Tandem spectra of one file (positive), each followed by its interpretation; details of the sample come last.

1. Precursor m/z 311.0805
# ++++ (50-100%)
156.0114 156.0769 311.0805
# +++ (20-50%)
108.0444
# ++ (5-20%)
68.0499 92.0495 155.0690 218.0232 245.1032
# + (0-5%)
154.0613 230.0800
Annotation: C12H14N4O4S, seen as [M+H]+. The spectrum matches Sulfadimethoxine, COc1cc(NS(=O)(=O)c2ccc(N)cc2)nc(OC)n1 (MSI level 2). Could also be Sulfadoxine (COc1ncnc(NS(=O)(=O)c2ccc(N)cc2)c1OC). RT = 216 s.
Fragment ions: 92.0495 = C6H6N+; 108.0444 = C6H6NO+; 154.0613 = C6H8N3O2+; 156.0114 = C6H6NO2S+; 156.0769 = C6H10N3O2+; 218.0232 = C6H8N3O4S+ (loss of C6H7N); 245.1032 = C12H13N4O2+ (loss of H2O2S); 311.0805 = C12H15N4O4S+ (precursor)

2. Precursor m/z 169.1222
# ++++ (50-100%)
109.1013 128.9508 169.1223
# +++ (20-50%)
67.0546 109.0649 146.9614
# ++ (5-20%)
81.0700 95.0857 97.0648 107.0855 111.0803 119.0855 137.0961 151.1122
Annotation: The ion is C10H17O2+. RT = 222 s.
Fragment ions: 67.0546 = C5H7+; 81.0700 = C6H9+ (loss of C4H8O2); 95.0857 = C7H11+ (loss of C3H6O2); 97.0648 = C6H9O+ (loss of C4H8O); 107.0855 = C8H11+ (loss of C2H6O2); 109.0649 = C7H9O+ (loss of C3H8O); 109.1013 = C8H13+ (loss of C2H4O2); 111.0803 = C7H11O+ (loss of C3H6O); 119.0855 = C9H11+ (loss of CH6O2); 137.0961 = C9H13O+ (loss of CH4O); 151.1122 = C10H15O+ (loss of H2O); 169.1223 = C10H17O2+ (precursor)

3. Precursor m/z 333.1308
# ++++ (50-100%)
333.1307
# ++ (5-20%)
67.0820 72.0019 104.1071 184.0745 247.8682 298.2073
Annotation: No annotation. RT = 222 s

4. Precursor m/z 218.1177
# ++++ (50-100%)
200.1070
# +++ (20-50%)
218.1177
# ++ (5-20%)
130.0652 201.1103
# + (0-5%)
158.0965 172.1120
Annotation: Ion C13H16NO2+, likely [M+H]+ of C13H15NO2; structure open. RT = 227 s.
Fragment ions: 130.0652 = C9H8N+ (loss of C4H8O2); 158.0965 = C11H12N+ (loss of C2H4O2); 172.1120 = C12H14N+ (loss of CH2O2); 200.1070 = C13H14NO+ (loss of H2O); 218.1177 = C13H16NO2+ (precursor)
Chance of each structure for C13H15NO2 [M+H]+: 15% 4-(1H-indol-3-yl)-3-methylbutanoic acid, CC(CC(=O)O)Cc1c[nH]c2ccccc12; 11% 1-hydroxy-1-(1H-indol-3-yl)-3-methylbutan-2-one, CC(C)C(=O)C(O)c1c[nH]c2ccccc12; 74% not listed

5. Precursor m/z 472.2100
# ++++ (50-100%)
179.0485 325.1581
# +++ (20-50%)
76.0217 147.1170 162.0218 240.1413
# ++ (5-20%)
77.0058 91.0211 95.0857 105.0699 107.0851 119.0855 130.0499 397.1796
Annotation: Ion C21H34N3O7S+, likely [M+H]+ of C21H33N3O7S; structure open. Class: Carboxylic acids and derivatives. RT = 229 s.
Fragment ions: 76.0217 = C2H6NS+; 77.0058 = C2H5OS+; 91.0211 = C3H7OS+; 95.0857 = C7H11+; 105.0699 = C8H9+; 107.0851 = C8H11+; 119.0855 = C9H11+; 130.0499 = C5H8NO3+; 147.1170 = C11H15+; 162.0218 = C5H8NO3S+; 240.1413 = C13H22NOS+; 325.1581 = C16H25N2O3S+; 397.1796 = C19H29N2O5S+ (loss of C2H5NO2)

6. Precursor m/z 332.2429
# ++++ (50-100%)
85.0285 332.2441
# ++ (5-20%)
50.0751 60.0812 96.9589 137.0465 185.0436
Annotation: Fragments are those of a acylcarnitine. Mass fits CAR 10:0;O, C17H33NO5, as [M+H]+. Only the carbons, unsaturation and extra oxygens of the chain are known. RT = 234 s.
Fragment ions: 60.0812 = C3H10N+; 85.0285 = C4H5O2+; 137.0465 = C7H7NO2+•; 332.2441 = C17H34NO5+ (precursor)

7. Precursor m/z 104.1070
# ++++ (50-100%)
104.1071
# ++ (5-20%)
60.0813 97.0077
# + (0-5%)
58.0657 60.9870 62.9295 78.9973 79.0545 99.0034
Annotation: Choline, C[N+](C)(C)CCO; C5H14NO, [M]+. No standard was run. Class: Organonitrogen compounds. RT = 245 s.
Fragment ions: 58.0657 = C3H8N+ dimethyliminium; 60.0813 = C3H10N+ protonated trimethylamine; 104.1071 = C5H14NO+ (precursor)
Chance of each structure for C5H14NO [M]+: 95% Choline, C[N+](C)(C)CCO; 5% not listed

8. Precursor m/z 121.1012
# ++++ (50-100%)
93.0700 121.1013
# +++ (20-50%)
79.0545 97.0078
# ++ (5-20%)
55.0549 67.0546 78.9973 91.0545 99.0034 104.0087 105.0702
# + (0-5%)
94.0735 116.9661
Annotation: The ion is C9H13+. RT = 245 s.
Fragment ions: 55.0549 = C4H7+ (loss of C5H6); 67.0546 = C5H7+ (loss of C4H6); 79.0545 = C6H7+ (loss of C3H6); 91.0545 = C7H7+ (loss of C2H6); 93.0700 = C7H9+ (loss of C2H4); 105.0702 = C8H9+ (loss of CH4); 121.1013 = C9H13+ (precursor)

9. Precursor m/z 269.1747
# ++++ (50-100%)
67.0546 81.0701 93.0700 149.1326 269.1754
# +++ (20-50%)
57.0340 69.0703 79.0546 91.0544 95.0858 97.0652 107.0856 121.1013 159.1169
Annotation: The ion is C15H25O4+. RT = 247 s.
Fragment ions: 57.0340 = C3H5O+; 67.0546 = C5H7+; 69.0703 = C5H9+; 79.0546 = C6H7+; 81.0701 = C6H9+; 91.0544 = C7H7+; 93.0700 = C7H9+; 95.0858 = C7H11+; 97.0652 = C6H9O+; 107.0856 = C8H11+; 121.1013 = C9H13+; 149.1326 = C11H17+; 159.1169 = C12H15+; 269.1754 = C15H25O4+ (precursor)

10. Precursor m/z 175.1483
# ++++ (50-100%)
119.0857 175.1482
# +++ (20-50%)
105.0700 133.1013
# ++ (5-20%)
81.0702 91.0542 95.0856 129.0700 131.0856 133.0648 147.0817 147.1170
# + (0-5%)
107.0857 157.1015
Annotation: The ion is C13H19+. RT = 247 s.
Fragment ions: 81.0702 = C6H9+ (loss of C7H10); 91.0542 = C7H7+ (loss of C6H12); 95.0856 = C7H11+ (loss of C6H8); 105.0700 = C8H9+ (loss of C5H10); 107.0857 = C8H11+ (loss of C5H8); 119.0857 = C9H11+ (loss of C4H8); 131.0856 = C10H11+ (loss of C3H8); 133.1013 = C10H13+ (loss of C3H6); 147.1170 = C11H15+ (loss of C2H4); 175.1482 = C13H19+ (precursor)

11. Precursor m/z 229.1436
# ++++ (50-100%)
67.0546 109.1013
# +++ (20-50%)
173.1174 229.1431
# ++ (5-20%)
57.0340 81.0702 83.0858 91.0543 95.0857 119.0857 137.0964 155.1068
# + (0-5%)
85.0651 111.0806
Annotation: Ion C12H21O4+, likely [M+H]+ of C12H20O4; structure open. RT = 247 s.
Fragment ions: 57.0340 = C3H5O+; 67.0546 = C5H7+; 81.0702 = C6H9+; 83.0858 = C6H11+; 85.0651 = C5H9O+; 91.0543 = C7H7+; 95.0857 = C7H11+; 109.1013 = C8H13+; 111.0806 = C7H11O+; 119.0857 = C9H11+; 137.0964 = C9H13O+ (loss of C3H8O3); 155.1068 = C9H15O2+ (loss of C3H6O2); 173.1174 = C9H17O3+ (loss of C3H4O); 229.1431 = C12H21O4+ (precursor)

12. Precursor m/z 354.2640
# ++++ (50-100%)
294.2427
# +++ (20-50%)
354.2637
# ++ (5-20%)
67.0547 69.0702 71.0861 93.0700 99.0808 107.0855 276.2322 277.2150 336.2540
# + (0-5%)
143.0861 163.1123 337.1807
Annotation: The ion is C20H36NO4+. RT = 249 s.
Fragment ions: 67.0547 = C5H7+; 69.0702 = C5H9+; 71.0861 = C5H11+; 93.0700 = C7H9+; 99.0808 = C6H11O+; 107.0855 = C8H11+; 143.0861 = C11H11+; 163.1123 = C11H15O+; 276.2322 = C18H30NO+ (loss of C2H6O3); 294.2427 = C18H32NO2+ (loss of C2H4O2); 336.2540 = C20H34NO3+ (loss of H2O); 354.2637 = C20H36NO4+ (precursor)

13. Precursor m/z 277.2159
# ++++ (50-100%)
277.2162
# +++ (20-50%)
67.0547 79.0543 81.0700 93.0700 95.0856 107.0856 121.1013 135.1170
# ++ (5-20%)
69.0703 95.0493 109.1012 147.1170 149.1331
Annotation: The ion is C18H29O2+. RT = 252 s.
Fragment ions: 67.0547 = C5H7+; 69.0703 = C5H9+; 79.0543 = C6H7+; 81.0700 = C6H9+; 93.0700 = C7H9+; 95.0493 = C6H7O+; 95.0856 = C7H11+; 107.0856 = C8H11+; 109.1012 = C8H13+; 121.1013 = C9H13+; 135.1170 = C10H15+; 147.1170 = C11H15+; 149.1331 = C11H17+; 277.2162 = C18H29O2+ (precursor)

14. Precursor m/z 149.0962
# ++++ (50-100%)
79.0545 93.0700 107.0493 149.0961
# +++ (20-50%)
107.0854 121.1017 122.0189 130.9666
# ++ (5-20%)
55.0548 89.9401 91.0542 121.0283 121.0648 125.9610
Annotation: The ion is C10H13O+. RT = 257 s.
Fragment ions: 55.0548 = C4H7+ (loss of C6H6O); 79.0545 = C6H7+ (loss of C4H6O); 91.0542 = C7H7+ (loss of C3H6O); 93.0700 = C7H9+ (loss of C3H4O); 107.0493 = C7H7O+ (loss of C3H6); 107.0854 = C8H11+ (loss of C2H2O); 121.0648 = C8H9O+ (loss of C2H4); 121.1017 = C9H13+ (loss of CO); 149.0961 = C10H13O+ (precursor)

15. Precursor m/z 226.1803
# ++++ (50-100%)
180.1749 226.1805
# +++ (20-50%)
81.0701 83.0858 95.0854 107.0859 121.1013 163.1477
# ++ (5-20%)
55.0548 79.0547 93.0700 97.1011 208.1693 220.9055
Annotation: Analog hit: FA 13:1;O2 | [M+H-H2O]+ | delta -0.9840 | +HN -O. Ion formula C13H24NO2+. The scaffold is a hypothesis. RT = 259 s.
Fragment ions: 55.0548 = C4H7+; 79.0547 = C6H7+; 81.0701 = C6H9+; 83.0858 = C6H11+; 93.0700 = C7H9+; 95.0854 = C7H11+; 97.1011 = C7H13+; 107.0859 = C8H11+; 121.1013 = C9H13+; 163.1477 = C12H19+ (loss of CH5NO2); 180.1749 = C12H22N+ (loss of CH2O2); 226.1805 = C13H24NO2+ (precursor)

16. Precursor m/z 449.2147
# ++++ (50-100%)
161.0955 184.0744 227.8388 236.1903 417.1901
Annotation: Unassigned. RT = 259 s

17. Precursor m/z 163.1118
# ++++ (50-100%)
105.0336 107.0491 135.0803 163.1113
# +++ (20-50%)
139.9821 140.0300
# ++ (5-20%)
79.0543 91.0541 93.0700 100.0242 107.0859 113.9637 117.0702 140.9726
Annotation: The ion is C11H15O+. RT = 262 s.
Fragment ions: 79.0543 = C6H7+ (loss of C5H8O); 91.0541 = C7H7+ (loss of C4H8O); 93.0700 = C7H9+ (loss of C4H6O); 105.0336 = C7H5O+ (loss of C4H10); 107.0491 = C7H7O+ (loss of C4H8); 107.0859 = C8H11+ (loss of C3H4O); 117.0702 = C9H9+ (loss of C2H6O); 135.0803 = C9H11O+ (loss of C2H4); 163.1113 = C11H15O+ (precursor)

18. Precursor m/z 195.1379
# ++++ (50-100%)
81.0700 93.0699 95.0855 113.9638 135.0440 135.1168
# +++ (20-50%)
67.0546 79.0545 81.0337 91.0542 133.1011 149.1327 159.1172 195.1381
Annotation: The ion is C12H19O2+. RT = 263 s.
Fragment ions: 67.0546 = C5H7+; 79.0545 = C6H7+; 81.0337 = C5H5O+; 81.0700 = C6H9+; 91.0542 = C7H7+; 93.0699 = C7H9+; 95.0855 = C7H11+; 133.1011 = C10H13+ (loss of C2H6O2); 135.1168 = C10H15+ (loss of C2H4O2); 149.1327 = C11H17+ (loss of CH2O2); 159.1172 = C12H15+ (loss of 2 H2O); 195.1381 = C12H19O2+ (precursor)

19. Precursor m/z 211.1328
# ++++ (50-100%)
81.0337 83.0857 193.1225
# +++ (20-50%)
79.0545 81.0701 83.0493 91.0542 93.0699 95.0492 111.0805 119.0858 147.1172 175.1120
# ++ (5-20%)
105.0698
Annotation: The ion is C12H19O3+. RT = 263 s.
Fragment ions: 79.0545 = C6H7+; 81.0337 = C5H5O+; 81.0701 = C6H9+; 83.0493 = C5H7O+; 83.0857 = C6H11+; 91.0542 = C7H7+; 93.0699 = C7H9+; 95.0492 = C6H7O+; 105.0698 = C8H9+; 111.0805 = C7H11O+; 119.0858 = C9H11+ (loss of C3H8O3); 147.1172 = C11H15+ (loss of CH2O2 + H2O); 175.1120 = C12H15O+ (loss of 2 H2O); 193.1225 = C12H17O2+ (loss of H2O)

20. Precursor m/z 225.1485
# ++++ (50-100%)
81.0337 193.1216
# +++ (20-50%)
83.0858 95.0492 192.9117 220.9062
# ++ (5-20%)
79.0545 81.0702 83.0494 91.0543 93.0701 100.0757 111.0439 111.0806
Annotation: Ion C13H21O3+, likely [M+H]+ of C13H20O3; structure open. RT = 264 s.
Fragment ions: 79.0545 = C6H7+; 81.0337 = C5H5O+; 81.0702 = C6H9+; 83.0494 = C5H7O+; 83.0858 = C6H11+; 91.0543 = C7H7+; 93.0701 = C7H9+; 95.0492 = C6H7O+; 111.0439 = C6H7O2+; 111.0806 = C7H11O+; 193.1216 = C12H17O2+ (loss of CH4O)
Chance of each structure for C13H20O3 [M+H]+: 32% methyl 8-(furan-2-yl)octanoate, COC(=O)CCCCCCCc1ccco1; 4% 1-(furan-2-yl)-6-methoxy-6-methylheptan-3-one, COC(C)(C)CCC(=O)CCc1ccco1; 64% not listed

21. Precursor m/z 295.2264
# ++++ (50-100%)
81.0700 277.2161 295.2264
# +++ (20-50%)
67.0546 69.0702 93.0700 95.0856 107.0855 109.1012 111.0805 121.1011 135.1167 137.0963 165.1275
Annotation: The ion is C18H31O3+. RT = 264 s.
Fragment ions: 67.0546 = C5H7+; 69.0702 = C5H9+; 81.0700 = C6H9+; 93.0700 = C7H9+; 95.0856 = C7H11+; 107.0855 = C8H11+; 109.1012 = C8H13+; 111.0805 = C7H11O+; 121.1011 = C9H13+; 135.1167 = C10H15+; 137.0963 = C9H13O+; 165.1275 = C11H17O+; 277.2161 = C18H29O2+ (loss of H2O); 295.2264 = C18H31O3+ (precursor)

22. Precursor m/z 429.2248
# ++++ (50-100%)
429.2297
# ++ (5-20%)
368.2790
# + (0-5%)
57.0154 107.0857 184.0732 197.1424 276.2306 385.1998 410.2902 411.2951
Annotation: No confident match or formula. RT = 265 s

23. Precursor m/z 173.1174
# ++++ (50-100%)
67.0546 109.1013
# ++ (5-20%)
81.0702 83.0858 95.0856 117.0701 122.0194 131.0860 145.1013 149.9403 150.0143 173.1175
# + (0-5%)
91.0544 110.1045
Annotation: Ion C9H17O3+, likely [M+H]+ of C9H16O3; structure open. RT = 266 s.
Fragment ions: 67.0546 = C5H7+; 81.0702 = C6H9+ (loss of C3H8O3); 83.0858 = C6H11+ (loss of C3H6O3); 91.0544 = C7H7+ (loss of C2H10O3); 95.0856 = C7H11+ (loss of C2H6O3); 109.1013 = C8H13+ (loss of CH2O2 + H2O); 173.1175 = C9H17O3+ (precursor)
Chance of each structure for C9H16O3 [M+H]+: 11% FA 9:1+1O, O=CCCCCCCCC(=O)O; 89% not listed

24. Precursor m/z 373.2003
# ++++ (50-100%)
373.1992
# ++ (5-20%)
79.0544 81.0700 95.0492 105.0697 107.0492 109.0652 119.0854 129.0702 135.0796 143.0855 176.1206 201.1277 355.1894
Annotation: The ion is C22H29O5+. RT = 271 s.
Fragment ions: 79.0544 = C6H7+; 81.0700 = C6H9+; 95.0492 = C6H7O+; 105.0697 = C8H9+; 107.0492 = C7H7O+; 109.0652 = C7H9O+; 119.0854 = C9H11+; 129.0702 = C10H9+; 135.0796 = C9H11O+; 143.0855 = C11H11+; 176.1206 = C12H16O+•; 201.1277 = C14H17O+; 355.1894 = C22H27O4+ (loss of H2O); 373.1992 = C22H29O5+ (precursor)

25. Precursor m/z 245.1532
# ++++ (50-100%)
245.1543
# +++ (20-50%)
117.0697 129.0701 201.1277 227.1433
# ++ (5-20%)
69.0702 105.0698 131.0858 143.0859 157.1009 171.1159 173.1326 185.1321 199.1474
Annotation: The ion is C16H21O2+. RT = 273 s.
Fragment ions: 69.0702 = C5H9+; 105.0698 = C8H9+; 117.0697 = C9H9+; 129.0701 = C10H9+; 131.0858 = C10H11+; 143.0859 = C11H11+; 157.1009 = C12H13+ (loss of C4H8O2); 171.1159 = C13H15+ (loss of C3H6O2); 173.1326 = C13H17+ (loss of C3H4O2); 185.1321 = C14H17+ (loss of C2H4O2); 199.1474 = C15H19+ (loss of CH2O2); 201.1277 = C14H17O+ (loss of C2H4O); 227.1433 = C16H19O+ (loss of H2O); 245.1543 = C16H21O2+ (precursor)

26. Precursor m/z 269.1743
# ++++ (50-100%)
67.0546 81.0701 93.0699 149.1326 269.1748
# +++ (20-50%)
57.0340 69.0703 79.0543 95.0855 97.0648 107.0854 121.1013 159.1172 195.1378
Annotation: The ion is C15H25O4+. RT = 277 s.
Fragment ions: 57.0340 = C3H5O+; 67.0546 = C5H7+; 69.0703 = C5H9+; 79.0543 = C6H7+; 81.0701 = C6H9+; 93.0699 = C7H9+; 95.0855 = C7H11+; 97.0648 = C6H9O+; 107.0854 = C8H11+; 121.1013 = C9H13+; 149.1326 = C11H17+; 159.1172 = C12H15+; 195.1378 = C12H19O2+ (loss of C3H6O2); 269.1748 = C15H25O4+ (precursor)

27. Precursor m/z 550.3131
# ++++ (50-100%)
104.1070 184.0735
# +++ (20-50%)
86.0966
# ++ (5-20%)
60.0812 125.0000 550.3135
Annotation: The ion is C26H49NO9P+. RT = 277 s.
Fragment ions: 60.0812 = C3H10N+; 86.0966 = C5H12N+; 104.1070 = C5H14NO+; 125.0000 = C2H6O4P+; 184.0735 = C5H15NO4P+; 550.3135 = C26H49NO9P+ (precursor)

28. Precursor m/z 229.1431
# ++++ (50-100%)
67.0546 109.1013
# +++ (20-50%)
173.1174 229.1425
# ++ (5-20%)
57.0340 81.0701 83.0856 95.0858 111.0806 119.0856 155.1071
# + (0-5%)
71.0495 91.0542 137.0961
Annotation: Ion C12H21O4+, likely [M+H]+ of C12H20O4; structure open. RT = 278 s.
Fragment ions: 57.0340 = C3H5O+; 67.0546 = C5H7+; 71.0495 = C4H7O+; 81.0701 = C6H9+; 83.0856 = C6H11+; 91.0542 = C7H7+; 95.0858 = C7H11+; 109.1013 = C8H13+; 111.0806 = C7H11O+; 119.0856 = C9H11+; 137.0961 = C9H13O+ (loss of C3H8O3); 155.1071 = C9H15O2+ (loss of C3H6O2); 173.1174 = C9H17O3+ (loss of C3H4O); 229.1425 = C12H21O4+ (precursor)

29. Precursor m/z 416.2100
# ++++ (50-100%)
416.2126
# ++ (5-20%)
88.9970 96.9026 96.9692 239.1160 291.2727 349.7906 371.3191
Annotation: Not annotated. RT = 280 s

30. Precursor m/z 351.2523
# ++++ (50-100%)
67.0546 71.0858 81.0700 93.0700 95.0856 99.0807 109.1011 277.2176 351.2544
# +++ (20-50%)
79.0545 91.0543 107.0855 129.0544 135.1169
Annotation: The ion is C21H35O4+. RT = 280 s.
Fragment ions: 67.0546 = C5H7+; 71.0858 = C5H11+; 79.0545 = C6H7+; 81.0700 = C6H9+; 91.0543 = C7H7+; 93.0700 = C7H9+; 95.0856 = C7H11+; 99.0807 = C6H11O+; 107.0855 = C8H11+; 109.1011 = C8H13+; 129.0544 = C6H9O3+; 135.1169 = C10H15+; 351.2544 = C21H35O4+ (precursor)

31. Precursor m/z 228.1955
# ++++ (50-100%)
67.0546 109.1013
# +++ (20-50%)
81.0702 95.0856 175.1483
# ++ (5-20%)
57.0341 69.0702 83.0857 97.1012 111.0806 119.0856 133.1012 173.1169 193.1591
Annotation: The ion is C13H26NO2+. RT = 283 s.
Fragment ions: 57.0341 = C3H5O+; 67.0546 = C5H7+; 69.0702 = C5H9+; 81.0702 = C6H9+; 83.0857 = C6H11+; 95.0856 = C7H11+; 97.1012 = C7H13+; 109.1013 = C8H13+; 111.0806 = C7H11O+; 119.0856 = C9H11+; 133.1012 = C10H13+ (loss of C3H13NO2); 175.1483 = C13H19+ (loss of 2 H2O + NH3); 193.1591 = C13H21O+ (loss of H2O + NH3)

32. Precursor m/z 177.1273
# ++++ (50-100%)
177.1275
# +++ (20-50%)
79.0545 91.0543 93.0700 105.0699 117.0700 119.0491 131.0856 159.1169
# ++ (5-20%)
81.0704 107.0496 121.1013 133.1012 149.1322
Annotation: The ion is C12H17O+. RT = 285 s.
Fragment ions: 79.0545 = C6H7+ (loss of C6H10O); 81.0704 = C6H9+ (loss of C6H8O); 91.0543 = C7H7+ (loss of C5H10O); 93.0700 = C7H9+ (loss of C5H8O); 105.0699 = C8H9+ (loss of C4H8O); 107.0496 = C7H7O+ (loss of C5H10); 117.0700 = C9H9+ (loss of C3H8O); 119.0491 = C8H7O+ (loss of C4H10); 121.1013 = C9H13+ (loss of C3H4O); 131.0856 = C10H11+ (loss of C2H6O); 133.1012 = C10H13+ (loss of C2H4O); 149.1322 = C11H17+ (loss of CO); 159.1169 = C12H15+ (loss of H2O); 177.1275 = C12H17O+ (precursor)

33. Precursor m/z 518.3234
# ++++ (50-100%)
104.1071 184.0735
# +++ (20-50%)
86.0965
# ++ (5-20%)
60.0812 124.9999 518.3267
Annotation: Fragments are those of a lysophosphatidylcholine. Mass fits LPC 18:3, C26H48NO7P, as [M+H]+. RT = 286 s.
Fragment ions: 60.0812 = C3H10N+; 86.0965 = C5H12N+; 104.1071 = C5H14NO+; 124.9999 = C2H6O4P+; 184.0735 = C5H15NO4P+; 518.3267 = C26H49NO7P+ (precursor)

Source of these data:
Species: Mus musculus
MS platform: Q Exactive
Preparation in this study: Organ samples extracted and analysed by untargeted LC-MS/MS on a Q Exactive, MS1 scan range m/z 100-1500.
Run details: sex: female
Data set: ABX 3D Mouse Plates 22-28
